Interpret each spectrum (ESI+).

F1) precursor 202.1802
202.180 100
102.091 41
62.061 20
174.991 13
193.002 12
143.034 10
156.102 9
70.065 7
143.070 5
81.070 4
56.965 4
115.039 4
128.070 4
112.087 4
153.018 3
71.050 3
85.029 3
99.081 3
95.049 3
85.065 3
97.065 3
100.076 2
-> Composition C11H24NO2+; not identified further. Eluted at 0.4 min.
Peak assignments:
202.180 C11H24NO2+ precursor
102.091 C5H12NO+
100.076 C5H10NO+
99.081 C6H11O+
97.065 C6H9O+
95.049 C6H7O+
85.065 C5H9O+
85.029 C4H5O2+
81.070 C6H9+
71.050 C4H7O+
70.065 C4H8N+
62.061 C2H8NO+

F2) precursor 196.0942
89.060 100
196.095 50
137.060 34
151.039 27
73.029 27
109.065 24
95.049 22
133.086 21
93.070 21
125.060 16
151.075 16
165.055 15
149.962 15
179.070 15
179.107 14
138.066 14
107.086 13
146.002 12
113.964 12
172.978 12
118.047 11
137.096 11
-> Composition C8H15NNaO3+; not identified further. Another ion of the same compound would help confirm this. Eluted at 1.0 min.
Peak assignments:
196.095 C8H15NNaO3+ precursor
137.060 C8H9O2+
133.086 C6H13O3+
125.060 C7H9O2+
109.065 C7H9O+
107.086 C8H11+
95.049 C6H7O+
93.070 C7H9+
89.060 C4H9O2+
73.029 C3H5O2+

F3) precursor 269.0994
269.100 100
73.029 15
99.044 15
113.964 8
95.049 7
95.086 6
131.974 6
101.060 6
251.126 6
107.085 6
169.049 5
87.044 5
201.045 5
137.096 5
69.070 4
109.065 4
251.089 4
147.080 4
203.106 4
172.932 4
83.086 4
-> Composition C11H18NaO6+; not identified further. Another ion of the same compound would help confirm this. Eluted at 1.5 min.
Peak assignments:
269.100 C11H18NaO6+ precursor
251.089 C11H16NaO5+
169.049 C8H9O4+
147.080 C10H11O+
137.096 C9H13O+
109.065 C7H9O+
107.085 C8H11+
101.060 C5H9O2+
99.044 C5H7O2+
95.086 C7H11+
95.049 C6H7O+
87.044 C4H7O2+
83.086 C6H11+
73.029 C3H5O2+
69.070 C5H9+

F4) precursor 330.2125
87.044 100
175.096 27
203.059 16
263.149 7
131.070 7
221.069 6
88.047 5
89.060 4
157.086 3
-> Composition C13H32NO8+; not identified further. Another ion of the same compound would help confirm this. Eluted at 1.6 min.
Peak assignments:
263.149 C12H23O6+
175.096 C8H15O4+
131.070 C6H11O3+
89.060 C4H9O2+
87.044 C4H7O2+

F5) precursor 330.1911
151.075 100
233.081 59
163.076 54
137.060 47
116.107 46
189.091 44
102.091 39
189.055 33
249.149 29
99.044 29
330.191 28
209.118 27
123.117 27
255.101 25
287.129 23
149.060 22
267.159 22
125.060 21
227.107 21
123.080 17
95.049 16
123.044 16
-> Composition C16H28NO6+; not identified further. Eluted at 2.0 min.
Peak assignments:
330.191 C16H28NO6+ precursor
267.159 C15H23O4+
249.149 C15H21O3+
227.107 C15H15O2+
209.118 C12H17O3+
163.076 C10H11O2+
151.075 C9H11O2+
149.060 C9H9O2+
137.060 C8H9O2+
125.060 C7H9O2+
123.117 C9H15+
123.080 C8H11O+
123.044 C7H7O2+
99.044 C5H7O2+
95.049 C6H7O+

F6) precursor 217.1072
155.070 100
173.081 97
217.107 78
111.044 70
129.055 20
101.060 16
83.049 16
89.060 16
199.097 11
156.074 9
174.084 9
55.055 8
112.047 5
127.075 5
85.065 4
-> Composition C10H17O5+; not identified further. Eluted at 2.1 min.
Peak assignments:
217.107 C10H17O5+ precursor
199.097 C10H15O4+
173.081 C8H13O4+
155.070 C8H11O3+
129.055 C6H9O3+
127.075 C7H11O2+
111.044 C6H7O2+
101.060 C5H9O2+
89.060 C4H9O2+
83.049 C5H7O+
55.055 C4H7+

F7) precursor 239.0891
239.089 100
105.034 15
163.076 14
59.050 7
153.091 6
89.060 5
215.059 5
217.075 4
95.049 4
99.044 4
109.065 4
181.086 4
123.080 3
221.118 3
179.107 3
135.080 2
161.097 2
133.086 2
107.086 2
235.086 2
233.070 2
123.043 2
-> Composition C10H16NaO5+; not identified further. Another ion of the same compound would help confirm this. Eluted at 2.1 min.
Peak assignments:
239.089 C10H16NaO5+ precursor
181.086 C10H13O3+
163.076 C10H11O2+
153.091 C9H13O2+
135.080 C9H11O+
133.086 C6H13O3+
123.080 C8H11O+
123.043 C5H8NaO2+
109.065 C7H9O+
107.086 C8H11+
105.034 C7H5O+
99.044 C5H7O2+
95.049 C6H7O+
89.060 C4H9O2+
59.050 C3H7O+

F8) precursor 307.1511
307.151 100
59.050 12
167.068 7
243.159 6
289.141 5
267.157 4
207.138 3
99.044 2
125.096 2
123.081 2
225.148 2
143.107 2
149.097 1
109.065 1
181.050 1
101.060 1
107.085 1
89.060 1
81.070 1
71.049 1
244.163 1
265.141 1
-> Ion C15H24NaO5+, likely [M+Na]+ of C15H24O5; structure open. Eluted at 2.1 min.
Peak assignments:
307.151 C15H24NaO5+ precursor
289.141 C15H22NaO4+
265.141 C13H22NaO4+
243.159 C13H23O4+
225.148 C13H21O3+
207.138 C13H19O2+
181.050 C9H9O4+
167.068 C7H12NaO3+
149.097 C10H13O+
143.107 C8H15O2+
125.096 C8H13O+
123.081 C8H11O+
109.065 C7H9O+
107.085 C8H11+
101.060 C5H9O2+
99.044 C5H7O2+
89.060 C4H9O2+
81.070 C6H9+
71.049 C4H7O+
59.050 C3H7O+

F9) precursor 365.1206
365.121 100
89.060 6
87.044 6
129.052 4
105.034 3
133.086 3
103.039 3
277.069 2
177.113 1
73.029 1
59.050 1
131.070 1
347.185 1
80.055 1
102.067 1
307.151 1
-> Ion C16H22NaO8+, likely [M+Na]+ of C16H22O8; structure open. Class: Benzene and substituted derivatives. Eluted at 2.2 min.
Peak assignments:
365.121 C16H22NaO8+ precursor
277.069 C12H14NaO6+
177.113 C8H17O4+
133.086 C6H13O3+
131.070 C6H11O3+
129.052 C4H10NaO3+
105.034 C7H5O+
103.039 C4H7O3+
89.060 C4H9O2+
87.044 C4H7O2+
73.029 C3H5O2+
59.050 C3H7O+

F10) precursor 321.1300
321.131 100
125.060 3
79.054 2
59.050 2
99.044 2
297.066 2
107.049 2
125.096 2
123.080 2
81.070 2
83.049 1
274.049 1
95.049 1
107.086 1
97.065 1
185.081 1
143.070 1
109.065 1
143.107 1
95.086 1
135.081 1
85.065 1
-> Ion C15H22NaO6+, likely [M+Na]+ of C15H22O6; structure open. Eluted at 2.3 min.
Peak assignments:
321.131 C15H22NaO6+ precursor
185.081 C9H13O4+
143.107 C8H15O2+
143.070 C7H11O3+
135.081 C9H11O+
125.096 C8H13O+
125.060 C7H9O2+
123.080 C8H11O+
109.065 C7H9O+
107.086 C8H11+
107.049 C7H7O+
99.044 C5H7O2+
97.065 C6H9O+
95.086 C7H11+
95.049 C6H7O+
85.065 C5H9O+
83.049 C5H7O+
81.070 C6H9+
79.054 C6H7+
59.050 C3H7O+

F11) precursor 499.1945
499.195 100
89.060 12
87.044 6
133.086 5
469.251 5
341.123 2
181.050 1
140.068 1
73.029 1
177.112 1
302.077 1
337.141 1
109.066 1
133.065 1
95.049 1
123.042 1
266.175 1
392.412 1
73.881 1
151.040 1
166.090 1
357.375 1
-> Ion C25H32NaO9+, likely [M+Na]+ of C25H32O9; structure open. Another ion of the same compound would help confirm this. Eluted at 2.4 min.
Peak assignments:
499.195 C25H32NaO9+ precursor
341.123 C16H21O8+
337.141 C19H22NaO4+
181.050 C9H9O4+
177.112 C8H17O4+
133.086 C6H13O3+
133.065 C9H9O+
123.042 C5H8NaO2+
109.066 C7H9O+
95.049 C6H7O+
89.060 C4H9O2+
87.044 C4H7O2+
73.029 C3H5O2+

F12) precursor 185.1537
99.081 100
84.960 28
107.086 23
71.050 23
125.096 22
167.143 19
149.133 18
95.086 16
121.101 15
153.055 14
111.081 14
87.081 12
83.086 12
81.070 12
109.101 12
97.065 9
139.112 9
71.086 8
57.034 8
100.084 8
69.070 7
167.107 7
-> Ion C11H21O2+, likely [M+H]+ of C11H20O2; structure open. Eluted at 2.4 min.
Peak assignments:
167.143 C11H19O+
149.133 C11H17+
139.112 C9H15O+
125.096 C8H13O+
121.101 C9H13+
111.081 C7H11O+
109.101 C8H13+
107.086 C8H11+
99.081 C6H11O+
97.065 C6H9O+
95.086 C7H11+
87.081 C5H11O+
83.086 C6H11+
81.070 C6H9+
71.086 C5H11+
71.050 C4H7O+
69.070 C5H9+
57.034 C3H5O+

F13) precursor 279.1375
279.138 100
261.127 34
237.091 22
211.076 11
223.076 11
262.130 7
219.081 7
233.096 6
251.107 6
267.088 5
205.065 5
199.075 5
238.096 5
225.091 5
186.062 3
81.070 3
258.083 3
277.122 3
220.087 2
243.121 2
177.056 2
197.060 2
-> Composition C19H19O2+; not identified further. Eluted at 2.4 min.
Peak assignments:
279.138 C19H19O2+ precursor
261.127 C19H17O+
251.107 C17H15O2+
237.091 C16H13O2+
233.096 C17H13O+
225.091 C15H13O2+
223.076 C15H11O2+
219.081 C16H11O+
211.076 C14H11O2+
205.065 C15H9O+
199.075 C13H11O2+
197.060 C13H9O2+
81.070 C6H9+
Structure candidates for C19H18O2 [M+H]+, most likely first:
Oc1ccc2cc1-c1cc(ccc1O)CCC=CC=CC2: 10%
none of these: 90%

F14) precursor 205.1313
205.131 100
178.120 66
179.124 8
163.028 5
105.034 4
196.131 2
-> Composition C10H18N2NaO+; not identified further. Eluted at 2.5 min.
Peak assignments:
205.131 C10H18N2NaO+ precursor
178.120 C9H17NNaO+
105.034 C7H5O+

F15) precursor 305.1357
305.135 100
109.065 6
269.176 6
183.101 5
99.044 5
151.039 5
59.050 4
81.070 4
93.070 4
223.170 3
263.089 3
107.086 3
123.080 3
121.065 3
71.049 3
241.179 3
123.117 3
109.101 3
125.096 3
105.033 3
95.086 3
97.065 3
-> Ion C15H22NaO5+, likely [M+Na]+ of C15H22O5; structure open. Eluted at 2.5 min.
Peak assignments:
305.135 C15H22NaO5+ precursor
263.089 C12H16NaO5+
183.101 C10H15O3+
151.039 C8H7O3+
125.096 C8H13O+
123.117 C9H15+
123.080 C8H11O+
121.065 C8H9O+
109.101 C8H13+
109.065 C7H9O+
107.086 C8H11+
105.033 C7H5O+
99.044 C5H7O2+
97.065 C6H9O+
95.086 C7H11+
93.070 C7H9+
81.070 C6H9+
71.049 C4H7O+
59.050 C3H7O+

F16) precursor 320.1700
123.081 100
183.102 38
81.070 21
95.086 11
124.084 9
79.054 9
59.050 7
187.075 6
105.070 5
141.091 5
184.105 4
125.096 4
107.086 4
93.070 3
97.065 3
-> Ion C14H26NO7+, likely [M+NH4]+ of C14H22O7; structure open. Eluted at 2.6 min.
Peak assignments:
187.075 C12H11O2+
183.102 C10H15O3+
141.091 C8H13O2+
125.096 C8H13O+
123.081 C8H11O+
105.070 C8H9+
95.086 C7H11+
81.070 C6H9+
79.054 C6H7+
59.050 C3H7O+
Structure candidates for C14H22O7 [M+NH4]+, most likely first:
(3,4-diacetyloxy-5,6-dimethyloxan-2-yl)methyl acetate, CC(=O)OCC1OC(C)C(C)C(OC(C)=O)C1OC(C)=O: 10%
CC(=O)OCC1OC(C)C(OC(C)=O)C(OC(C)=O)C1C: 3%
none of these: 87%

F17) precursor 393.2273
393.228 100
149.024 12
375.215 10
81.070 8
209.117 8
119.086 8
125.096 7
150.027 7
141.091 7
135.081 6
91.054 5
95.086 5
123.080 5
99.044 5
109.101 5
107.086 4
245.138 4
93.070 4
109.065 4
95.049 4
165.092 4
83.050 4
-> Composition C22H33O6+; not identified further. Eluted at 2.7 min.
Peak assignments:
393.228 C22H33O6+ precursor
375.215 C22H31O5+
245.138 C12H21O5+
209.117 C12H17O3+
165.092 C10H13O2+
149.024 C8H5O3+
141.091 C8H13O2+
135.081 C9H11O+
125.096 C8H13O+
123.080 C8H11O+
119.086 C9H11+
109.101 C8H13+
109.065 C7H9O+
107.086 C8H11+
99.044 C5H7O2+
95.086 C7H11+
95.049 C6H7O+
93.070 C7H9+
91.054 C7H7+
83.050 C5H7O+
81.070 C6H9+

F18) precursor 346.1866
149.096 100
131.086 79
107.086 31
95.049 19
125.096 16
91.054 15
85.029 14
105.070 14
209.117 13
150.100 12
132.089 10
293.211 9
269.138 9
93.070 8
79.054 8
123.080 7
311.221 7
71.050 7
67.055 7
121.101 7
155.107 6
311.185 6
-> Ion C16H28NO7+, likely [M+NH4]+ of C16H24O7; structure open. Eluted at 2.8 min.
Peak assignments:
269.138 C14H21O5+
209.117 C12H17O3+
155.107 C9H15O2+
149.096 C10H13O+
131.086 C10H11+
125.096 C8H13O+
123.080 C8H11O+
121.101 C9H13+
107.086 C8H11+
105.070 C8H9+
95.049 C6H7O+
93.070 C7H9+
91.054 C7H7+
85.029 C4H5O2+
79.054 C6H7+
71.050 C4H7O+
67.055 C5H7+

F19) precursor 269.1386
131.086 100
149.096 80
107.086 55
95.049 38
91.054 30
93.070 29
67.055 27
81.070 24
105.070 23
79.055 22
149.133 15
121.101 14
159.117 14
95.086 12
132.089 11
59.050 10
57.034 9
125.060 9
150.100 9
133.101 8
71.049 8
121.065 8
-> Composition C14H21O5+; not identified further. Eluted at 2.8 min.
Peak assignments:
159.117 C12H15+
149.133 C11H17+
149.096 C10H13O+
133.101 C10H13+
131.086 C10H11+
125.060 C7H9O2+
121.101 C9H13+
121.065 C8H9O+
107.086 C8H11+
105.070 C8H9+
95.086 C7H11+
95.049 C6H7O+
93.070 C7H9+
91.054 C7H7+
81.070 C6H9+
79.055 C6H7+
71.049 C4H7O+
67.055 C5H7+
59.050 C3H7O+
57.034 C3H5O+

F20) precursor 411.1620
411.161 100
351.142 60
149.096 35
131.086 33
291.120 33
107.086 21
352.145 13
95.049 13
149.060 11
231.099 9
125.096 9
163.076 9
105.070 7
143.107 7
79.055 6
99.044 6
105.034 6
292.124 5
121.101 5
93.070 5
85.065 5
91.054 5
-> Ion C18H28NaO9+, likely [M+Na]+ of C18H28O9; structure open. Eluted at 2.9 min.
Peak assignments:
411.161 C18H28NaO9+ precursor
351.142 C16H24NaO7+
291.120 C14H20NaO5+
231.099 C12H16NaO3+
163.076 C10H11O2+
149.096 C10H13O+
149.060 C9H9O2+
143.107 C8H15O2+
131.086 C10H11+
125.096 C8H13O+
121.101 C9H13+
107.086 C8H11+
105.070 C8H9+
105.034 C7H5O+
99.044 C5H7O2+
95.049 C6H7O+
93.070 C7H9+
91.054 C7H7+
85.065 C5H9O+
79.055 C6H7+

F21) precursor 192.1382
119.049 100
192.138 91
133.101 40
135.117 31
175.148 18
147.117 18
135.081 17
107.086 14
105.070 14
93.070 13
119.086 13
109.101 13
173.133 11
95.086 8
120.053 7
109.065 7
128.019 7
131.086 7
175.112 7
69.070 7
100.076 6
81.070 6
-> Composition C12H18NO+; not identified further. Eluted at 3.1 min.
Peak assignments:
192.138 C12H18NO+ precursor
175.112 C12H15O+
147.117 C11H15+
135.117 C10H15+
135.081 C9H11O+
133.101 C10H13+
131.086 C10H11+
119.086 C9H11+
119.049 C8H7O+
109.101 C8H13+
109.065 C7H9O+
107.086 C8H11+
105.070 C8H9+
100.076 C5H10NO+
95.086 C7H11+
93.070 C7H9+
81.070 C6H9+
69.070 C5H9+

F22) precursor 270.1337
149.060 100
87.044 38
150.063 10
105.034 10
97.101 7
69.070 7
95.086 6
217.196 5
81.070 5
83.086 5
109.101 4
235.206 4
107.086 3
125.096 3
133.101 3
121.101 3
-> Ion C13H20NO5+, likely [M+NH4]+ of C13H16O5; structure open. Class: Benzene and substituted derivatives. Eluted at 3.1 min.
Peak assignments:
149.060 C9H9O2+
105.034 C7H5O+
97.101 C7H13+
95.086 C7H11+
87.044 C4H7O2+
83.086 C6H11+
81.070 C6H9+
69.070 C5H9+
Structure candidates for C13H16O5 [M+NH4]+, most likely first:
2-(2-acetyloxyethoxy)ethyl benzoate, CC(=O)OCCOCCOC(=O)c1ccccc1 (in silico): 15%
2-hydroxyethyl 2-(2-phenyl-1,3-dioxolan-2-yl)acetate, O=C(CC1(c2ccccc2)OCCO1)OCCO: 9%
none of these: 76%

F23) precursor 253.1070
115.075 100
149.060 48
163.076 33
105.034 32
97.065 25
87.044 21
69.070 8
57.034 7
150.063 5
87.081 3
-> Ion C13H17O5+, likely [M+H]+ of C13H16O5; structure open. Eluted at 3.1 min.
Peak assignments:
163.076 C10H11O2+
149.060 C9H9O2+
115.075 C6H11O2+
105.034 C7H5O+
97.065 C6H9O+
87.044 C4H7O2+
69.070 C5H9+
57.034 C3H5O+

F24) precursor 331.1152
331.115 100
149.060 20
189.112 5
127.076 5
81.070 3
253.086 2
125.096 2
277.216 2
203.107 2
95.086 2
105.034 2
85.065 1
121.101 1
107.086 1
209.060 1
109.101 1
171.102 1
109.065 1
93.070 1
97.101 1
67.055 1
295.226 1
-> Ion C16H20NaO6+, likely [M+Na]+ of C16H20O6; structure open. Class: Benzene and substituted derivatives. Another ion of the same compound would help confirm this. Eluted at 3.1 min.
Peak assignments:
331.115 C16H20NaO6+ precursor
253.086 C16H13O3+
209.060 C14H9O2+
203.107 C13H15O2+
189.112 C9H17O4+
171.102 C9H15O3+
149.060 C9H9O2+
127.076 C7H11O2+
125.096 C8H13O+
121.101 C9H13+
109.101 C8H13+
109.065 C7H9O+
107.086 C8H11+
105.034 C7H5O+
97.101 C7H13+
95.086 C7H11+
93.070 C7H9+
85.065 C5H9O+
81.070 C6H9+
67.055 C5H7+

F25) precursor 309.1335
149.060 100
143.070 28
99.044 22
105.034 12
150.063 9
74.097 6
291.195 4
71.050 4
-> Ion C16H21O6+, likely [M+H]+ of C16H20O6; structure open. Class: Benzene and substituted derivatives. Eluted at 3.1 min.
Peak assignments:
149.060 C9H9O2+
143.070 C7H11O3+
105.034 C7H5O+
99.044 C5H7O2+
Structure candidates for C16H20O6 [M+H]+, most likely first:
CC(=O)CCC(=O)OCCOCCOC(=O)c1ccccc1 (in silico): 21%
none of these: 79%

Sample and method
Source: Homo sapiens
Instrument: Q Exactive
Study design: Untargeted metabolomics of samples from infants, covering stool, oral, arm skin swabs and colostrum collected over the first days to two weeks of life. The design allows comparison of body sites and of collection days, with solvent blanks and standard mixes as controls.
Extract: ethanol-water (9:1)
Material: oral cavity swab
Time: day 0
Method: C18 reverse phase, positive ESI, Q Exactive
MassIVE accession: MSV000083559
